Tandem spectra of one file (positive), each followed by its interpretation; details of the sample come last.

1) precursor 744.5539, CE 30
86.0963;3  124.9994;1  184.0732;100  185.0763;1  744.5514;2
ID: Likely formula C41H78NO8P ([M+H]+, ion C41H79NO8P+). Likely class: Glycerophospholipids. Estimated probability 1.00. Retention 9.4 min.
Fragment ions: 184.0732 C5H15NO4P+ | 744.5514 C41H79NO8P+ precursor

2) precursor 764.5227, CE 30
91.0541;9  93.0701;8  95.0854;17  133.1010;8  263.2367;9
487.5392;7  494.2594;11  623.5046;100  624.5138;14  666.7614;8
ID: Fragments are those of a phosphatidylethanolamine. Mass fits PE 38:6, C43H74NO8P, as [M+H]+. Only the total of carbons and double bonds is known. Retention 9.4 min.
Fragment ions: 91.0541 C7H7+ | 93.0701 C7H9+ | 95.0854 C7H11+ | 133.1010 C10H13+ | 263.2367 C18H31O+

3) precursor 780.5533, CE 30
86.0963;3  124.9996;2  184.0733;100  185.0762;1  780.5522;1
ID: Likely formula C44H78NO8P ([M+H]+, ion C44H79NO8P+). Likely class: Glycerophospholipids. Estimated probability 1.00. Retention 9.5 min.
Fragment ions: 184.0733 C5H15NO4P+ | 780.5522 C44H79NO8P+ precursor

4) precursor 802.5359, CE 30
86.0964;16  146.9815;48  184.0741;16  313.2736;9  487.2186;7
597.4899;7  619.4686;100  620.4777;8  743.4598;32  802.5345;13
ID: Likely formula C44H78NO8P ([M+Na]+, ion C44H78NNaO8P+). Likely class: Glycerophospholipids. Estimated probability 0.97. Retention 9.5 min.
Fragment ions: 86.0964 C5H12N+ | 146.9815 C2H5NaO4P+ | 313.2736 C19H37O3+ | 743.4598 C41H69NaO8P+ | 802.5345 C44H78NNaO8P+ precursor

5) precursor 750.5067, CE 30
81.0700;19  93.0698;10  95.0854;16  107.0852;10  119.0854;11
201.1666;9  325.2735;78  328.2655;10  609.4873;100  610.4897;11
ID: Ion formula C42H73NO8P+; adduct and structure open. Likely class: Glycerophospholipids. Estimated probability 1.00. Retention 9.5 min.
Fragment ions: 81.0700 C6H9+ | 93.0698 C7H9+ | 95.0854 C7H11+ | 107.0852 C8H11+ | 119.0854 C9H11+ | 325.2735 C20H37O3+ | 609.4873 C40H65O4+

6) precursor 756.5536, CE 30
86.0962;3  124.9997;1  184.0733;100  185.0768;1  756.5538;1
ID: Likely formula C42H78NO8P ([M+H]+, ion C42H79NO8P+). Estimated probability 0.98. Retention 9.4 min.
Fragment ions: 184.0733 C5H15NO4P+ | 756.5538 C42H79NO8P+ precursor

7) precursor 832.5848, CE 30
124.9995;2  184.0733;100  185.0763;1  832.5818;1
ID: Likely formula C48H82NO8P ([M+H]+, ion C48H83NO8P+). Likely class: Glycerophospholipids. Estimated probability 0.99. Retention 9.5 min.
Fragment ions: 184.0733 C5H15NO4P+ | 832.5818 C48H83NO8P+ precursor

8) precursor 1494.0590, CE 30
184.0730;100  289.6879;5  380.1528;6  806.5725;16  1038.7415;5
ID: Not annotated. Retention 9.5 min.

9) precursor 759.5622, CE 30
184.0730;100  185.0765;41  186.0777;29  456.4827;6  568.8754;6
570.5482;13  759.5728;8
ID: Not annotated. Retention 9.5 min.

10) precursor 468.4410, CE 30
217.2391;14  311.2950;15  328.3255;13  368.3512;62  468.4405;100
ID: Ion formula C29H58NO3+; adduct and structure open. Estimated probability 0.99. Retention 9.4 min.
Fragment ions: 368.3512 C23H46NO2+ | 468.4405 C29H58NO3+ precursor
Ranked candidates for C29H57NO3 [M+H]+: CCCCCCCCCCCCCCCCCC(=O)OCCN1C(C)(C)CC(O)CC1(C)C: 9% | CCCCCCCCCCCCCCCCCCOC(=O)CN1C(C)(C)CC(O)CC1(C)C: 4% | other: 87%

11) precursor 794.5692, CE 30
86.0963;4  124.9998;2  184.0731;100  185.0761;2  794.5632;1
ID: Likely formula C45H80NO8P ([M+H]+, ion C45H81NO8P+). Estimated probability 1.00. Retention 9.5 min.
Fragment ions: 184.0731 C5H15NO4P+ | 794.5632 C45H81NO8P+ precursor

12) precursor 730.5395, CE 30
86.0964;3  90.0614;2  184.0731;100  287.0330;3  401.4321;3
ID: [M+H]+ of PC 32:2, C40H76NO8P (rule-based lipid annotation). Retention 9.5 min.
Fragment ions: 184.0731 C5H15NO4P+

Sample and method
Acquired on: Thermo Orbitrap ID-X Tribrid
This injection: run type: pooled QC; method: positive mode lipidomics, C18; material: Worms; chromatography: Reversed phase; Thermo Accucore Vanquish C18+ UHPLC (100 x 2.1mm, 1.5um)
Study: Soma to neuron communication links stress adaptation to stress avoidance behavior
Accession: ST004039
